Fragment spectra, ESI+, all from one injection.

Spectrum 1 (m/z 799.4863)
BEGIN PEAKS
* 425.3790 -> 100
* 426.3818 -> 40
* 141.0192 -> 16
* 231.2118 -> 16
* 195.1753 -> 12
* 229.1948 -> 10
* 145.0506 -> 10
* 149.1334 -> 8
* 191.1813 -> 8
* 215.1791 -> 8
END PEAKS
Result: C42H71O14+; most likely C42H70O14 as [M+H]+. No structure assigned. RT = 4.7 min.
Annotated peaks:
  425.3790 C30H49O+
  231.2118 C17H27+
  229.1948 C17H25+
  215.1791 C16H23+
  195.1753 C13H23O+
  191.1813 C14H23+
  149.1334 C11H17+
  145.0506 C6H9O4+
  141.0192 C6H5O4+

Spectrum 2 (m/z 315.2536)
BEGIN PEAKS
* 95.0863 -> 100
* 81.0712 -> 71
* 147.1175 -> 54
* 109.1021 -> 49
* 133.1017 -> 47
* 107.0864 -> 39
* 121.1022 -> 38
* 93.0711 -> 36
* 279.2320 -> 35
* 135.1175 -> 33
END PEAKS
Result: C18H35O4+; most likely C18H34O4 as [M+H]+. No structure assigned. RT = 5.8 min.
Chance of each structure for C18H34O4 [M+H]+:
  18-hydroxy-(9,10)-epoxy-octadecanoate, O=C(O)CCCCCCCC1OC1CCCCCCCCO, p=0.11
  something else, p=0.89
Annotated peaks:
  279.2320 C18H31O2+
  147.1175 C11H15+
  135.1175 C10H15+
  133.1017 C10H13+
  121.1022 C9H13+
  109.1021 C8H13+
  107.0864 C8H11+
  95.0863 C7H11+
  93.0711 C7H9+
  81.0712 C6H9+

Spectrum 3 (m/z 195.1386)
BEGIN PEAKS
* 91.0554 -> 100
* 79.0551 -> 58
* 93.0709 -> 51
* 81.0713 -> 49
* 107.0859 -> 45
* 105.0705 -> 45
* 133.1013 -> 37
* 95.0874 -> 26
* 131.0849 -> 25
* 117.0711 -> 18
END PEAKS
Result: Ion formula C12H19O2+; adduct and structure open. RT = 4.7 min.
Annotated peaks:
  133.1013 C10H13+
  117.0711 C9H9+
  107.0859 C8H11+
  105.0705 C8H9+
  93.0709 C7H9+
  91.0554 C7H7+
  81.0713 C6H9+
  79.0551 C6H7+

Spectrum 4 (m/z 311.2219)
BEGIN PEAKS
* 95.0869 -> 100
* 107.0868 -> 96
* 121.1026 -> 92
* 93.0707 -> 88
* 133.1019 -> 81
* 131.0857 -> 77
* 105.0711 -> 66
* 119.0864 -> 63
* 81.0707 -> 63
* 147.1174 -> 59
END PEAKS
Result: Ion formula C18H31O4+; adduct and structure open. RT = 5.5 min.
Annotated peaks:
  147.1174 C11H15+
  133.1019 C10H13+
  131.0857 C10H11+
  121.1026 C9H13+
  119.0864 C9H11+
  107.0868 C8H11+
  105.0711 C8H9+
  95.0869 C7H11+
  93.0707 C7H9+
  81.0707 C6H9+

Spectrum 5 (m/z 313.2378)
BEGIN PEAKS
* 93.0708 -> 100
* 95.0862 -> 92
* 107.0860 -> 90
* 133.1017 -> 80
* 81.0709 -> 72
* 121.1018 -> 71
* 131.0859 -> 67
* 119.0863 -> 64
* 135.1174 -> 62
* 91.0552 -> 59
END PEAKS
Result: Ion formula C18H33O4+; adduct and structure open. RT = 5.5 min.
Annotated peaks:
  135.1174 C10H15+
  133.1017 C10H13+
  131.0859 C10H11+
  121.1018 C9H13+
  119.0863 C9H11+
  107.0860 C8H11+
  95.0862 C7H11+
  93.0708 C7H9+
  91.0552 C7H7+
  81.0709 C6H9+

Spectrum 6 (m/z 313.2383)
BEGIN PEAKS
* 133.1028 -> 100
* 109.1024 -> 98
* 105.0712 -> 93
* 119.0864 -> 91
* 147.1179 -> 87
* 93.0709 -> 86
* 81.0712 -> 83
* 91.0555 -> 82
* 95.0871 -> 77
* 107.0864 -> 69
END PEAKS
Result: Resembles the [M+H-H2O]+ spectrum of FA 18:2;O3 (m/z 311.2217); the precursor differs by +H2. (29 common, 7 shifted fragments) That gives C18H33O4+. The scaffold is a hypothesis. RT = 4.7 min.
Annotated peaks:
  147.1179 C11H15+
  133.1028 C10H13+
  119.0864 C9H11+
  109.1024 C8H13+
  107.0864 C8H11+
  105.0712 C8H9+
  93.0709 C7H9+
  91.0555 C7H7+
  81.0712 C6H9+

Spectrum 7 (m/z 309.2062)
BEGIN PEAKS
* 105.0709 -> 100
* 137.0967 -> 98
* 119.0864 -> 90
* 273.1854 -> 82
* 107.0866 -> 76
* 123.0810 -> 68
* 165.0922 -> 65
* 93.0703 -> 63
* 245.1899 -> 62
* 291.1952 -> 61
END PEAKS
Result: Ion formula C18H29O4+; adduct and structure open. RT = 5.0 min.
Annotated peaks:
  291.1952 C18H27O3+
  273.1854 C18H25O2+
  245.1899 C17H25O+
  165.0922 C10H13O2+
  137.0967 C9H13O+
  123.0810 C8H11O+
  119.0864 C9H11+
  107.0866 C8H11+
  105.0709 C8H9+
  93.0703 C7H9+

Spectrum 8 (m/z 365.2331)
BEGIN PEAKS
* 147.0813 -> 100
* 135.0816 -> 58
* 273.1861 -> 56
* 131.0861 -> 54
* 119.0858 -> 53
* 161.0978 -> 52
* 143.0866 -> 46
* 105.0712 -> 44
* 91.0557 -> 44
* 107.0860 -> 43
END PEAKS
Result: Ion formula C21H33O5+; adduct and structure open. RT = 4.9 min.
Annotated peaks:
  273.1861 C18H25O2+
  161.0978 C11H13O+
  147.0813 C10H11O+
  143.0866 C11H11+
  135.0816 C9H11O+
  131.0861 C10H11+
  119.0858 C9H11+
  107.0860 C8H11+
  105.0712 C8H9+
  91.0557 C7H7+

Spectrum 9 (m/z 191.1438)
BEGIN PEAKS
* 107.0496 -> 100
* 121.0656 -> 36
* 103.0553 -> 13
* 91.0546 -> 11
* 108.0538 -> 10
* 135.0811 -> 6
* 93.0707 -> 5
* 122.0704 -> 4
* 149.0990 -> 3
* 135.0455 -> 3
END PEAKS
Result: Ion formula C13H19O+; adduct and structure open. RT = 5.5 min.
Annotated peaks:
  135.0811 C9H11O+
  121.0656 C8H9O+
  107.0496 C7H7O+
  103.0553 C8H7+
  93.0707 C7H9+
  91.0546 C7H7+

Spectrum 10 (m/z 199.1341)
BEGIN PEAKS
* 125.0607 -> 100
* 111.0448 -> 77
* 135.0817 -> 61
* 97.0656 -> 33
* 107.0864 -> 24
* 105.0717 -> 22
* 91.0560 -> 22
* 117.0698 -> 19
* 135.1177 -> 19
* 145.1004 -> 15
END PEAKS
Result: C11H19O3+; most likely C11H18O3 as [M+H]+. No structure assigned. RT = 4.8 min.
Annotated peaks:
  135.1177 C10H15+
  135.0817 C9H11O+
  125.0607 C7H9O2+
  117.0698 C9H9+
  111.0448 C6H7O2+
  107.0864 C8H11+
  97.0656 C6H9O+

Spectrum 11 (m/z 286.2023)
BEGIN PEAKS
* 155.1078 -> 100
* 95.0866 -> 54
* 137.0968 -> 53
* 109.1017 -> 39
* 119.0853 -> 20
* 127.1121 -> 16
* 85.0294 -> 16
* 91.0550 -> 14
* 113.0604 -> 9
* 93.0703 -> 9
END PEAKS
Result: Ion formula C15H28NO4+; adduct and structure open. Class: Carboxylic acids and derivatives. RT = 5.0 min.
Annotated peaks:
  155.1078 C9H15O2+
  137.0968 C9H13O+
  127.1121 C8H15O+
  119.0853 C9H11+
  113.0604 C6H9O2+
  109.1017 C8H13+
  95.0866 C7H11+
  93.0703 C7H9+
  91.0550 C7H7+
  85.0294 C4H5O2+

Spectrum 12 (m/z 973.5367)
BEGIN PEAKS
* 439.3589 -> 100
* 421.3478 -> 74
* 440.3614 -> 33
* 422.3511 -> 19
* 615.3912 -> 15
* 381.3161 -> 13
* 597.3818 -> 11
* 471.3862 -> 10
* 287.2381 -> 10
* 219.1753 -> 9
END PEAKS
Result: C49H81O19+; most likely C49H80O19 as [M+H]+. No structure assigned. Class: Organooxygen compounds. RT = 5.0 min.
Annotated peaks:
  615.3912 C36H55O8+
  597.3818 C36H53O7+
  471.3862 C31H51O3+
  439.3589 C30H47O2+
  421.3478 C30H45O+
  381.3161 C27H41O+
  287.2381 C20H31O+
  219.1753 C15H23O+

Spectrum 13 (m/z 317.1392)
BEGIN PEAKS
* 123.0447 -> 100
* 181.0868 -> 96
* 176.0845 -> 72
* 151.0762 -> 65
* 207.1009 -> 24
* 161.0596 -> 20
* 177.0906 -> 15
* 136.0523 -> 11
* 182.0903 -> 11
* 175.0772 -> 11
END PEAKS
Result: C18H21O5+; most likely C18H20O5 as [M+H]+. No structure assigned. RT = 5.2 min.
Chance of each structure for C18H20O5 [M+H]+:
  7-Hydroxy-2',4',5'-trimethoxyisoflavan, COc1cc(OC)c(C2COc3cc(O)ccc3C2)cc1OC, p=0.36
  COc1ccc(C2COc3cc(O)ccc3C2)c(OC)c1OC, p=0.15
  something else, p=0.49
Annotated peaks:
  181.0868 C10H13O3+
  176.0845 C11H12O2+•
  175.0772 C11H11O2+
  161.0596 C10H9O2+
  151.0762 C9H11O2+
  136.0523 C8H8O2+•
  123.0447 C7H7O2+

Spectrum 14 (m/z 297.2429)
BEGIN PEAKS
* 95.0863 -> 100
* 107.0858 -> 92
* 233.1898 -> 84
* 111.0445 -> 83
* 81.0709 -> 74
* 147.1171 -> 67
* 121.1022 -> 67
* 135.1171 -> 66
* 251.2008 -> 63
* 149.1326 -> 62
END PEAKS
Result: Ion formula C18H33O3+; adduct and structure open. RT = 5.8 min.
Annotated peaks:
  251.2008 C16H27O2+
  233.1898 C16H25O+
  149.1326 C11H17+
  147.1171 C11H15+
  135.1171 C10H15+
  121.1022 C9H13+
  111.0445 C6H7O2+
  107.0858 C8H11+
  95.0863 C7H11+
  81.0709 C6H9+

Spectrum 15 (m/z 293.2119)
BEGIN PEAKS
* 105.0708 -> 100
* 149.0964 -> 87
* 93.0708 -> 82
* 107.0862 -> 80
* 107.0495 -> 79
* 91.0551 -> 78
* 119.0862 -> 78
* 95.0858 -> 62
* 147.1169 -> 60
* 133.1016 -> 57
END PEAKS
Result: C18H29O3+; most likely C18H28O3 as [M+H]+. No structure assigned. RT = 5.4 min.
Annotated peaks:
  149.0964 C10H13O+
  147.1169 C11H15+
  133.1016 C10H13+
  119.0862 C9H11+
  107.0862 C8H11+
  107.0495 C7H7O+
  105.0708 C8H9+
  95.0858 C7H11+
  93.0708 C7H9+
  91.0551 C7H7+

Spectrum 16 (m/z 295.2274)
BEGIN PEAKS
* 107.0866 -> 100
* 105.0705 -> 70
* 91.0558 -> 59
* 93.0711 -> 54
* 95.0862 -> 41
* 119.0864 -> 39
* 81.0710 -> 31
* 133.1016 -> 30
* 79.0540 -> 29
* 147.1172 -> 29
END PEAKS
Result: Ion formula C18H31O3+; adduct and structure open. RT = 5.1 min.
Annotated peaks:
  147.1172 C11H15+
  133.1016 C10H13+
  119.0864 C9H11+
  107.0866 C8H11+
  105.0705 C8H9+
  95.0862 C7H11+
  93.0711 C7H9+
  81.0710 C6H9+
  79.0540 C6H7+

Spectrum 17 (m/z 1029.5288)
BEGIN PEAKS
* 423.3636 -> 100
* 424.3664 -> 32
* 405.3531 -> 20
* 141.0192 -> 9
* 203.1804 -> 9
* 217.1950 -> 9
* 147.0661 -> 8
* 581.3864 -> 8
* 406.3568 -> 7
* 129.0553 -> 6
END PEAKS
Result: Pisumsaponin I, CC1OC(OC2C(OC3C(OC4CCC5(C)C(CCC6(C)C5CC=C5C7CC(C)(C)CC(OC(=O)CC(=O)O)C7(C)CCC56C)C4(C)CO)OC(C(=O)O)C(O)C3O)OC(CO)C(O)C2O)C(O)C(O)C1O or a close isomer (C51H80O21, [M+H]+). Class: Prenol lipids. RT = 5.1 min.
Chance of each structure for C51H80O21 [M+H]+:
  3-(4'O-Malonyl)Rha(1-2)Gal(1-2)GluA-Soyasaponenol B( NMR), CC1OC(OC2C(OC3C(OC4CCC5(C)C(CCC6(C)C5CC=C5C7CC(C)(C)CC(O)C7(C)CCC56C)C4(C)CO)OC(C(=O)O)C(O)C3O)OC(CO)C(O)C2O)C(O)C(O)C1OC(=O)CC(=O)O, p=0.30
  Pisumsaponin I, CC1OC(OC2C(OC3C(OC4CCC5(C)C(CCC6(C)C5CC=C5C7CC(C)(C)CC(OC(=O)CC(=O)O)C7(C)CCC56C)C4(C)CO)OC(C(=O)O)C(O)C3O)OC(CO)C(O)C2O)C(O)C(O)C1O, p=0.15
  something else, p=0.55
Annotated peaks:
  581.3864 C36H53O6+
  423.3636 C30H47O+
  405.3531 C30H45+
  217.1950 C16H25+
  203.1804 C15H23+
  147.0661 C6H11O4+
  141.0192 C6H5O4+
  129.0553 C6H9O3+

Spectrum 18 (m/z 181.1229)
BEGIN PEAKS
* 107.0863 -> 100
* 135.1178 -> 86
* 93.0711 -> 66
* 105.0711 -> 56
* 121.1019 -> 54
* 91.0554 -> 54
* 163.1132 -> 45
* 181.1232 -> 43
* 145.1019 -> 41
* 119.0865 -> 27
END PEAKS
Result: C11H17O2+; most likely C11H16O2 as [M+H]+. No structure assigned. RT = 4.6 min.
Annotated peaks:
  181.1232 C11H17O2+ precursor
  163.1132 C11H15O+
  145.1019 C11H13+
  135.1178 C10H15+
  121.1019 C9H13+
  119.0865 C9H11+
  107.0863 C8H11+
  105.0711 C8H9+
  93.0711 C7H9+
  91.0554 C7H7+

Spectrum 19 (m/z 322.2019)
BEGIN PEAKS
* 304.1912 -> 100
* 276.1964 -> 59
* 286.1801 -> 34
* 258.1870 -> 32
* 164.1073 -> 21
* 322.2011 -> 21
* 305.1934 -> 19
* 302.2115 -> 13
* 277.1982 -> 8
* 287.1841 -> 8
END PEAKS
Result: C18H28NO4+; most likely C18H27NO4 as [M+H]+. No structure assigned. RT = 5.7 min.
Annotated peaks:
  322.2011 C18H28NO4+ precursor
  304.1912 C18H26NO3+
  286.1801 C18H24NO2+
  276.1964 C17H26NO2+
  258.1870 C17H24NO+
  164.1073 C10H14NO+

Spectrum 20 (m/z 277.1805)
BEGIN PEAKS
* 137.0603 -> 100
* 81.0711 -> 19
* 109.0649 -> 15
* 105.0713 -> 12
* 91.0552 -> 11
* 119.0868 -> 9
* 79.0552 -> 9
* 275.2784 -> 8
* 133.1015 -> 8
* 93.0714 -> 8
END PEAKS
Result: Ion formula C17H25O3+; adduct and structure open. RT = 5.2 min.
Annotated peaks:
  137.0603 C8H9O2+
  133.1015 C10H13+
  119.0868 C9H11+
  109.0649 C7H9O+
  105.0713 C8H9+
  91.0552 C7H7+
  81.0711 C6H9+
  79.0552 C6H7+

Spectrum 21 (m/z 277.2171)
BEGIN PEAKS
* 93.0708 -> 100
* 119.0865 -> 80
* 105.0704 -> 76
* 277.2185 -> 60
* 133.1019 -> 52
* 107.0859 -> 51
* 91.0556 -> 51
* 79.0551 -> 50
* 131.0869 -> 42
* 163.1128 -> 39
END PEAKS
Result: Ion formula C18H29O2+; adduct and structure open. RT = 4.7 min.
Annotated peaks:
  277.2185 C18H29O2+ precursor
  163.1128 C11H15O+
  133.1019 C10H13+
  131.0869 C10H11+
  119.0865 C9H11+
  107.0859 C8H11+
  105.0704 C8H9+
  93.0708 C7H9+
  91.0556 C7H7+
  79.0551 C6H7+

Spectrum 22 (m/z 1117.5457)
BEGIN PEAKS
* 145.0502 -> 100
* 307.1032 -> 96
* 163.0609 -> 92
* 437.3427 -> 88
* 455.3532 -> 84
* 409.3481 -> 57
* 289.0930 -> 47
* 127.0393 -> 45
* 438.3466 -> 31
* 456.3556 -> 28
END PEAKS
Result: Ion formula C54H85O24+; adduct and structure open. Class: Prenol lipids. RT = 4.8 min.
Annotated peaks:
  455.3532 C30H47O3+
  437.3427 C30H45O2+
  409.3481 C29H45O+
  307.1032 C12H19O9+
  289.0930 C12H17O8+
  163.0609 C6H11O5+
  145.0502 C6H9O4+
  127.0393 C6H7O3+

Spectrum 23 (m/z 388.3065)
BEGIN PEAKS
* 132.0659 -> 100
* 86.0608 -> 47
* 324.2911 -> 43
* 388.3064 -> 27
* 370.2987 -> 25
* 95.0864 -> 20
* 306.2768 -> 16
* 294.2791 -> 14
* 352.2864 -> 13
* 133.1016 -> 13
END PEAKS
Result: C21H42NO5+; most likely C21H41NO5 as [M+H]+. No structure assigned. RT = 5.9 min.
Chance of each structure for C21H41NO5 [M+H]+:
  Mycestericin F, CCCCCCC(=O)CCCCCCCCCCC(O)C(N)(CO)C(=O)O, p=0.40
  something else, p=0.60
Annotated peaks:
  388.3064 C21H42NO5+ precursor
  370.2987 C21H40NO4+
  352.2864 C21H38NO3+
  324.2911 C20H38NO2+
  294.2791 C19H36NO+
  133.1016 C10H13+
  132.0659 C5H10NO3+
  95.0864 C7H11+
  86.0608 C4H8NO+

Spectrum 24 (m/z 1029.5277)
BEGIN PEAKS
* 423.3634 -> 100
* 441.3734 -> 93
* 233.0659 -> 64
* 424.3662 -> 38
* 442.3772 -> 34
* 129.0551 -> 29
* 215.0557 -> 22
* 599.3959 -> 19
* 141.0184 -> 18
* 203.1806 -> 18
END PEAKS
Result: 3-(4'O-Malonyl)Rha(1-2)Gal(1-2)GluA-Soyasaponenol B( NMR), CC1OC(OC2C(OC3C(OC4CCC5(C)C(CCC6(C)C5CC=C5C7CC(C)(C)CC(O)C7(C)CCC56C)C4(C)CO)OC(C(=O)O)C(O)C3O)OC(CO)C(O)C2O)C(O)C(O)C1OC(=O)CC(=O)O or a close isomer (C51H80O21, [M+H]+). Class: Prenol lipids. RT = 5.4 min.
Chance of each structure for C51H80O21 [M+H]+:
  3-(4'O-Malonyl)Rha(1-2)Gal(1-2)GluA-Soyasaponenol B( NMR), CC1OC(OC2C(OC3C(OC4CCC5(C)C(CCC6(C)C5CC=C5C7CC(C)(C)CC(O)C7(C)CCC56C)C4(C)CO)OC(C(=O)O)C(O)C3O)OC(CO)C(O)C2O)C(O)C(O)C1OC(=O)CC(=O)O, p=0.13
  Pisumsaponin I, CC1OC(OC2C(OC3C(OC4CCC5(C)C(CCC6(C)C5CC=C5C7CC(C)(C)CC(OC(=O)CC(=O)O)C7(C)CCC56C)C4(C)CO)OC(C(=O)O)C(O)C3O)OC(CO)C(O)C2O)C(O)C(O)C1O, p=0.04
  something else, p=0.83
Annotated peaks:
  599.3959 C36H55O7+
  441.3734 C30H49O2+
  423.3634 C30H47O+
  233.0659 C9H13O7+
  215.0557 C9H11O6+
  203.1806 C15H23+
  141.0184 C6H5O4+
  129.0551 C6H9O3+

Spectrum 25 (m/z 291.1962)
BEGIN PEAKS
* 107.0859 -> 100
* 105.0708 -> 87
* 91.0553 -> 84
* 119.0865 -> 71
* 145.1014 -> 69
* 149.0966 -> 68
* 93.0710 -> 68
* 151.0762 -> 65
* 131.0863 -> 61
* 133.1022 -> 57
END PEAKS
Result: Ion formula C18H27O3+; adduct and structure open. RT = 5.1 min.
Chance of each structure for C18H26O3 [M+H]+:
  CCC=CC=C1C(=O)C=CC1CCCCCCCC(=O)O, p=0.22
  something else, p=0.78
Annotated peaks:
  151.0762 C9H11O2+
  149.0966 C10H13O+
  145.1014 C11H13+
  133.1022 C10H13+
  131.0863 C10H11+
  119.0865 C9H11+
  107.0859 C8H11+
  105.0708 C8H9+
  93.0710 C7H9+
  91.0553 C7H7+

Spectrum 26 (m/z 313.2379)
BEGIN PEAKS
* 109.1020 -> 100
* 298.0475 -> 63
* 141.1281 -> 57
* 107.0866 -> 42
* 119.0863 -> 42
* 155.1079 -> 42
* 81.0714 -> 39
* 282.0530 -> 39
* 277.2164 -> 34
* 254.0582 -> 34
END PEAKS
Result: Ion formula C18H33O4+; adduct and structure open. RT = 5.1 min.
Annotated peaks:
  277.2164 C18H29O2+
  155.1079 C9H15O2+
  141.1281 C9H17O+
  119.0863 C9H11+
  109.1020 C8H13+
  107.0866 C8H11+

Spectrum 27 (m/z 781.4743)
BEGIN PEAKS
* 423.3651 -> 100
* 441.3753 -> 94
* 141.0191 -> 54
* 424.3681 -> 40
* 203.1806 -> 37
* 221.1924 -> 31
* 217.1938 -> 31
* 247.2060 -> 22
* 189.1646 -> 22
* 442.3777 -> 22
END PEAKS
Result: C42H69O13+; most likely C42H68O13 as [M+H]+. No structure assigned. Class: Prenol lipids. RT = 5.3 min.
Annotated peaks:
  441.3753 C30H49O2+
  423.3651 C30H47O+
  247.2060 C17H27O+
  221.1924 C15H25O+
  203.1806 C15H23+
  189.1646 C14H21+
  141.0191 C6H5O4+

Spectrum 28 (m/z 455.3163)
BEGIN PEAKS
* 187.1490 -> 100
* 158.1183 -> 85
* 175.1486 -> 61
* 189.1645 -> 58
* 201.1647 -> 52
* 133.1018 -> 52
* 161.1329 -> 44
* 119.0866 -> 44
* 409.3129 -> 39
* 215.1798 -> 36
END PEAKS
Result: Ion formula C29H43O4+; adduct and structure open. RT = 5.2 min.
Annotated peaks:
  409.3129 C28H41O2+
  215.1798 C16H23+
  201.1647 C15H21+
  189.1645 C14H21+
  187.1490 C14H19+
  175.1486 C13H19+
  161.1329 C12H17+
  133.1018 C10H13+
  119.0866 C9H11+

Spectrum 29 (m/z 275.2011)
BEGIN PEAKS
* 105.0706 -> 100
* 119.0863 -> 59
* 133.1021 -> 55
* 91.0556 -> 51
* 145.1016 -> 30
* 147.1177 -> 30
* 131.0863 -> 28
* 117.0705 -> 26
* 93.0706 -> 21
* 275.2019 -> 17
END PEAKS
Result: Ion formula C18H27O2+; adduct and structure open. Class: Fatty Acyls. RT = 4.9 min.
Annotated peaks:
  275.2019 C18H27O2+ precursor
  147.1177 C11H15+
  145.1016 C11H13+
  133.1021 C10H13+
  131.0863 C10H11+
  119.0863 C9H11+
  117.0705 C9H9+
  105.0706 C8H9+
  93.0706 C7H9+
  91.0556 C7H7+

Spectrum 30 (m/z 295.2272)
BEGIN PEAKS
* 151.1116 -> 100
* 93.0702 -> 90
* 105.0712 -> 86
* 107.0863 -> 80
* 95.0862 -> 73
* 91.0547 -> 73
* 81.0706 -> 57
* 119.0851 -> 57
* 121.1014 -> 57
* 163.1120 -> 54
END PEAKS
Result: Ion formula C18H31O3+; adduct and structure open. Class: Fatty Acyls. RT = 5.7 min.
Annotated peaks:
  163.1120 C11H15O+
  151.1116 C10H15O+
  121.1014 C9H13+
  119.0851 C9H11+
  107.0863 C8H11+
  105.0712 C8H9+
  95.0862 C7H11+
  93.0702 C7H9+
  91.0547 C7H7+
  81.0706 C6H9+

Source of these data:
Source given for the study: Rhinoceros
Instrument: maXis
Preparation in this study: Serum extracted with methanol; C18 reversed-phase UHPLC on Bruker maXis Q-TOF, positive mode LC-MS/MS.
Data set: SD Zoo - Rhino serum - 2020
Keywords: Rhino, serum metabolome
MassIVE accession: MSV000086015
